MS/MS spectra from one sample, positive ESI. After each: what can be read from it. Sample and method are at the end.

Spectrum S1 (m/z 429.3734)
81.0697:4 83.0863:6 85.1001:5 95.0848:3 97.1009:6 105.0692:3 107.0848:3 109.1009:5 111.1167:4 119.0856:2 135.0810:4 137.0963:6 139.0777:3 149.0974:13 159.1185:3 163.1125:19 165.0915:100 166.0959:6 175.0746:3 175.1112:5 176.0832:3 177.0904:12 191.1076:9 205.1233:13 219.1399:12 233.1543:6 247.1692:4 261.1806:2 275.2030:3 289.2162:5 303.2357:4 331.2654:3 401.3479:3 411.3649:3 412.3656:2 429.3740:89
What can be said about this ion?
Composition C29H49O2+; not identified further. Class: Prenol lipids. Confidence 0.98. Observed at 538 s.
Assigned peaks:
429.3740: precursor
289.2162: C19H29O2+
233.1543: C15H21O2+
205.1233: C13H17O2+
191.1076: C12H15O2+
177.0904: C11H13O2+
175.1112: C12H15O+
165.0915: C10H13O2+
163.1125: C11H15O+
137.0963: C9H13O+
135.0810: C9H11O+
111.1167: C8H15+
109.1009: C8H13+
97.1009: C7H13+
83.0863: C6H11+

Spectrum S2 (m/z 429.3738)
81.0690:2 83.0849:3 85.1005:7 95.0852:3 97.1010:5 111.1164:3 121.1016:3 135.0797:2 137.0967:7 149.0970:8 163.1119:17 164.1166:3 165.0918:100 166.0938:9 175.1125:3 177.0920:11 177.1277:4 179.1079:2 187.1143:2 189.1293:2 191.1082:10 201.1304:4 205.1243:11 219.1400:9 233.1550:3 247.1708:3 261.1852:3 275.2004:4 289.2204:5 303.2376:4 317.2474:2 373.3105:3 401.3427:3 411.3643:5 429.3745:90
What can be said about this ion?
Composition C29H49O2+; not identified further. Class: Prenol lipids. Confidence 0.98. Observed at 539 s.
Assigned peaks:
429.3745: precursor
411.3643: C29H47O+
177.0920: C11H13O2+
165.0918: C10H13O2+
163.1119: C11H15O+
149.0970: C10H13O+
137.0967: C9H13O+
97.1010: C7H13+
85.1005: C6H13+

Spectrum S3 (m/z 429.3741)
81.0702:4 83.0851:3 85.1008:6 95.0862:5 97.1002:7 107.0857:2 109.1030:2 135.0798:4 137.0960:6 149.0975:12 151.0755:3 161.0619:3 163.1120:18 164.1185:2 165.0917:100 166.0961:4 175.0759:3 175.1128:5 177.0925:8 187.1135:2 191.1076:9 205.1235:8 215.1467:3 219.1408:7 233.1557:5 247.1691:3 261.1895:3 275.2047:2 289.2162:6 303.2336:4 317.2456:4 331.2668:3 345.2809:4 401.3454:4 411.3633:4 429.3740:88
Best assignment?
Composition C29H49O2+; not identified further. Confidence 0.96. Observed at 540 s.
Assigned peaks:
429.3740: precursor
289.2162: C19H29O2+
205.1235: C13H17O2+
191.1076: C12H15O2+
175.1128: C12H15O+
165.0917: C10H13O2+
163.1120: C11H15O+
137.0960: C9H13O+
135.0798: C9H11O+
95.0862: C7H11+
85.1008: C6H13+

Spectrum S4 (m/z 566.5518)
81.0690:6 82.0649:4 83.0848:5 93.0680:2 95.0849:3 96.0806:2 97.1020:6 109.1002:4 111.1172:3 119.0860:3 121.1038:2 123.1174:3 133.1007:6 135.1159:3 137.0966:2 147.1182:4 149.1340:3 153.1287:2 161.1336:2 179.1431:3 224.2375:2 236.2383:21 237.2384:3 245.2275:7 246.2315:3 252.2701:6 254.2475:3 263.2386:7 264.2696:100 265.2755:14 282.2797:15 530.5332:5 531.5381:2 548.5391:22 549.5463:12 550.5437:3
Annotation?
ceramide; Cer 18:1;O2/18:0; C36H71NO3; [M+H]+. Observed at 540 s.
Assigned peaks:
548.5391: C36H70NO2+
282.2797: C18H36NO+
264.2696: C18H34N+
263.2386: C18H31O+
252.2701: C17H34N+
245.2275: C18H29+
236.2383: C16H30N+
133.1007: C10H13+
97.1020: C7H13+
83.0848: C6H11+

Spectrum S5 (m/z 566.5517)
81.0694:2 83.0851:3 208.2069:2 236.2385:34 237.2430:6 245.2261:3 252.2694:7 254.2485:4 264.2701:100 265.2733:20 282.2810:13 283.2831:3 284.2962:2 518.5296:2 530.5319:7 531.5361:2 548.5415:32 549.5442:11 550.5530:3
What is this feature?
ceramide; Cer 36:1;O2; C36H71NO3; [M+H]+. Observed at 543 s.
Assigned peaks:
548.5415: C36H70NO2+
530.5319: C36H68NO+
264.2701: C18H34N+
252.2694: C17H34N+
236.2385: C16H30N+

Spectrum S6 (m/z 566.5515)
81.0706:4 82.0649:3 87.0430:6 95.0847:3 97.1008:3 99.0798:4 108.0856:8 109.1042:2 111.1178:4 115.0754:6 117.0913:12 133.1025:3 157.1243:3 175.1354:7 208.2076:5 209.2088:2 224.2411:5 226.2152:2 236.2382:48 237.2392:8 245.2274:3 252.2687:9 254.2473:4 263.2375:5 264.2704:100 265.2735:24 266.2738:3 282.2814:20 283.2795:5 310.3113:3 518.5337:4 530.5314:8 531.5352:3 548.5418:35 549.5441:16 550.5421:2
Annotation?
Cer 36:1;O2, C36H71NO3, [M+H]+; ceramide by its class-specific fragments. Only the total of carbons and double bonds is known. Observed at 546 s.
Assigned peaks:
548.5418: C36H70NO2+
530.5314: C36H68NO+
263.2375: C18H31O+
252.2687: C17H34N+
236.2382: C16H30N+
117.0913: C6H13O2+
115.0754: C6H11O2+

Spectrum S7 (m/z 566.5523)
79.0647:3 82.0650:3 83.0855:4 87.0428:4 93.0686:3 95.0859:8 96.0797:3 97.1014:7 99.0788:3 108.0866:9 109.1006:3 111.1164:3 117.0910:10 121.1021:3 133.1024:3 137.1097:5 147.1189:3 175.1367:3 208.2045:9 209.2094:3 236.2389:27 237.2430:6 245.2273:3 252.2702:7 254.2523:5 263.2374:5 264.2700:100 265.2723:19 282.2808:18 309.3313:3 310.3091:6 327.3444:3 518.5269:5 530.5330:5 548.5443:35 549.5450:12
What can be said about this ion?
Lipid: Cer 18:1;O2/18:0 (C36H71NO3, [M+H]+). Observed at 547 s.
Assigned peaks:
530.5330: C36H68NO+
282.2808: C18H36NO+
264.2700: C18H34N+
263.2374: C18H31O+
252.2702: C17H34N+
117.0910: C6H13O2+
97.1014: C7H13+
95.0859: C7H11+

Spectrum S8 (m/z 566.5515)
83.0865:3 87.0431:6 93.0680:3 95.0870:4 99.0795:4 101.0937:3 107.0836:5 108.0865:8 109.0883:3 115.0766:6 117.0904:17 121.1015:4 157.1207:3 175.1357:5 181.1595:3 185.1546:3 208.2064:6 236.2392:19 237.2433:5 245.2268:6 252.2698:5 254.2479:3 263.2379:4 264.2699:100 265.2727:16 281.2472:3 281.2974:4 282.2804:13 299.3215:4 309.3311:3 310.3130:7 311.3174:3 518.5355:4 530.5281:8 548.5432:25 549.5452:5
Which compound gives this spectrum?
Level 3: Cer 18:1;O2/18:0 | C36H71NO3 | [M+H]+. Observed at 549 s.
Assigned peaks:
548.5432: C36H70NO2+
530.5281: C36H68NO+
282.2804: C18H36NO+
264.2699: C18H34N+
252.2698: C17H34N+
245.2268: C18H29+
208.2064: C14H26N+
121.1015: C9H13+
117.0904: C6H13O2+

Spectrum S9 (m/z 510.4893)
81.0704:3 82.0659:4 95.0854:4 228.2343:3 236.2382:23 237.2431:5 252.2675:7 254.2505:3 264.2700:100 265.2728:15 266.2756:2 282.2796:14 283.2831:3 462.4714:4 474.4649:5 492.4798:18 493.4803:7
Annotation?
Level 3: Cer 18:1;O2/14:0 | C32H63NO3 | [M+H]+. Observed at 552 s.
Assigned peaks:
492.4798: C32H62NO2+
282.2796: C18H36NO+
264.2700: C18H34N+
236.2382: C16H30N+

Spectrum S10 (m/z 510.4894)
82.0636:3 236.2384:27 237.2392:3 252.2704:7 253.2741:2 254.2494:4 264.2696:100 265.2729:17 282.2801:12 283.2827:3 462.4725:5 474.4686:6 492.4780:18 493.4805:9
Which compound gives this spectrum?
Fragments are those of a ceramide. Mass fits Cer 18:1;O2/14:0, C32H63NO3, as [M+H]+. Observed at 553 s.
Assigned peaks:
492.4780: C32H62NO2+
474.4686: C32H60NO+
282.2801: C18H36NO+
264.2696: C18H34N+
254.2494: C16H32NO+
236.2384: C16H30N+

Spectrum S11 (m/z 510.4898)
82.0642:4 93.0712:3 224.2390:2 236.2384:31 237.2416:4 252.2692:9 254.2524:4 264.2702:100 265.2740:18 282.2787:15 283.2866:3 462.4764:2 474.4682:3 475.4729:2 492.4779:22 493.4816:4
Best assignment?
Level 3: Cer 32:1;O2 | C32H63NO3 | [M+H]+. Observed at 554 s.
Assigned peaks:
492.4779: C32H62NO2+
282.2787: C18H36NO+
264.2702: C18H34N+
252.2692: C17H34N+
236.2384: C16H30N+

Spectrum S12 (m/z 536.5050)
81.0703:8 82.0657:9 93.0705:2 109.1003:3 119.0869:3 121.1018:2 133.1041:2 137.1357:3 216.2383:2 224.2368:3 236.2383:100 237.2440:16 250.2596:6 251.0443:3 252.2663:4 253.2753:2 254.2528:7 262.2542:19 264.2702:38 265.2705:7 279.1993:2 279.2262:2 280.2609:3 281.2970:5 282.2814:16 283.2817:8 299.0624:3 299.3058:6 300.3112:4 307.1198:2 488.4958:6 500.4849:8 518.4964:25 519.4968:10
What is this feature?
Cer 34:2;O2, C34H65NO3, [M+H]+; ceramide by its class-specific fragments. Observed at 556 s.
Assigned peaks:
518.4964: C34H64NO2+
500.4849: C34H62NO+
264.2702: C18H34N+
262.2542: C18H32N+
236.2383: C16H30N+
82.0657: C5H8N+
81.0703: C6H9+

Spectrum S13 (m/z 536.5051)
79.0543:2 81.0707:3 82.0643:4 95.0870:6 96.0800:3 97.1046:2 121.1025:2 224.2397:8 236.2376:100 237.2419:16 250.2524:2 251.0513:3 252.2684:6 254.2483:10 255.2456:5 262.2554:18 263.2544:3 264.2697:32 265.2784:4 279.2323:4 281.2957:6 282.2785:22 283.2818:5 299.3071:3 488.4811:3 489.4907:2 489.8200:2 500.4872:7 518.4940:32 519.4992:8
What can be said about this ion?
Fragments are those of a ceramide. Mass fits Cer 34:2;O2, C34H65NO3, as [M+H]+. Observed at 556 s.
Assigned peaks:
518.4940: C34H64NO2+
282.2785: C18H36NO+
279.2323: C18H31O2+
264.2697: C18H34N+
254.2483: C16H32NO+
252.2684: C17H34N+
236.2376: C16H30N+

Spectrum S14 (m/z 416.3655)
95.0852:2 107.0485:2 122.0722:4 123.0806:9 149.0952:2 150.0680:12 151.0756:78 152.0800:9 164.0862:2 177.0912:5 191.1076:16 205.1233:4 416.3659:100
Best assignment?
Unknown. Observed at 557 s.

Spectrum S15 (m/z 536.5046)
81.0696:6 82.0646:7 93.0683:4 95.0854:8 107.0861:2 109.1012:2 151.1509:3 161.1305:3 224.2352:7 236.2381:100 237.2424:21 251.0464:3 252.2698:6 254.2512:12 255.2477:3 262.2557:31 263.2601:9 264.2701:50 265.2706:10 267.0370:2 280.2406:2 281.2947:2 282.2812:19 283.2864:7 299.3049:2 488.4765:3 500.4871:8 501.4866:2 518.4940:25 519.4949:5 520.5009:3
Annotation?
Fragments are those of a ceramide. Mass fits Cer 34:2;O2, C34H65NO3, as [M+H]+. Observed at 557 s.
Assigned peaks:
518.4940: C34H64NO2+
264.2701: C18H34N+
252.2698: C17H34N+
236.2381: C16H30N+
95.0854: C7H11+
82.0646: C5H8N+
81.0696: C6H9+

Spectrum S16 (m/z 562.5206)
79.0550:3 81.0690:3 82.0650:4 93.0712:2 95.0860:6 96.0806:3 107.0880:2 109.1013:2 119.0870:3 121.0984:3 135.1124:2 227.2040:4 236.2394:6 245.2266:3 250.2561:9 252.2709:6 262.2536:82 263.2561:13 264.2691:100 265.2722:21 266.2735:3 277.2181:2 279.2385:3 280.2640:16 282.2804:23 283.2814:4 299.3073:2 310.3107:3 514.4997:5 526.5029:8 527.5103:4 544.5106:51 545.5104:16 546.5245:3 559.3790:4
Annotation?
Cer 36:3;O2, C36H67NO3, [M+H]+; ceramide by its class-specific fragments. Sum composition; the individual chains are not resolved. Observed at 561 s.
Assigned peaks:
544.5106: C36H66NO2+
514.4997: C35H64NO+
282.2804: C18H36NO+
280.2640: C18H34NO+
264.2691: C18H34N+
262.2536: C18H32N+
95.0860: C7H11+

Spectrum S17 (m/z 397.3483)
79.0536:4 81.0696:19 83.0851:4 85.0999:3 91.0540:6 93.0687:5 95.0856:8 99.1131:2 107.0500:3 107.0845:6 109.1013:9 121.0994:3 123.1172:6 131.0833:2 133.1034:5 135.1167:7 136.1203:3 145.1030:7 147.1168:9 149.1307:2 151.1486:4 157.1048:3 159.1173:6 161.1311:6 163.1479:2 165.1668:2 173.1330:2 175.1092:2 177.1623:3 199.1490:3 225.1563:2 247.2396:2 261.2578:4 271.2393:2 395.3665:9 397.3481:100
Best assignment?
Composition C28H45O+; not identified further. Confidence 1.00. Observed at 561 s.
Assigned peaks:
397.3481: precursor
261.2578: C19H33+
199.1490: C15H19+
173.1330: C13H17+
163.1479: C12H19+
159.1173: C12H15+
151.1486: C11H19+
147.1168: C11H15+
135.1167: C10H15+
123.1172: C9H15+
109.1013: C8H13+
107.0500: C7H7O+
95.0856: C7H11+
91.0540: C7H7+
83.0851: C6H11+
81.0696: C6H9+
79.0536: C6H7+
Possible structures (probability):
ergosta-5,7,24(28)-trien-3beta-ol, C=C(CCC(C)C1CCC2C3=CC=C4CC(O)CCC4(C)C3CCC21C)C(C)C as [M+H]+ (30%)
Vitamin D2, C=C1CCC(O)CC1=CC=C1CCCC2(C)C1CCC2C(C)C=CC(C)C(C)C as [M+H]+ (8%)
C=C1CCC(O)CC1=CC=C1CCCC2(C)C1CCC2C(C)CCC(C)C(C)(C)O as [M+H-H2O]+ (5%)
Baikalosterol, C=CC(C=CC(C)C1CCC2C3CC=C4CC(O)CCC4(C)C3CCC12C)CC as [M+H]+ (4%)
something else (53%)

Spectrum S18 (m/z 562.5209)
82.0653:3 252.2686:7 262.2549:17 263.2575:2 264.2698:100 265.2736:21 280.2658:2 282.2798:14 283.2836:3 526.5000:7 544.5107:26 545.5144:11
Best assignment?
Level 3: Cer 18:1;O2/18:2 | C36H67NO3 | [M+H]+. Observed at 562 s.
Assigned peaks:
544.5107: C36H66NO2+
526.5000: C36H64NO+
282.2798: C18H36NO+
264.2698: C18H34N+
252.2686: C17H34N+

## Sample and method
Sample origin: Homo sapiens
Instrument: maXis
Study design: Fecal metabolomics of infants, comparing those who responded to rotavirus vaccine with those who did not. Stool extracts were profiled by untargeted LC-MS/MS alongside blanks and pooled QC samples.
Treatment: antibiotic use: <1 week
Extract: 90% ethanol
Material: stool
Clinical group: rotavirus vaccine non-responder
Cesarean delivery: No
Dataset: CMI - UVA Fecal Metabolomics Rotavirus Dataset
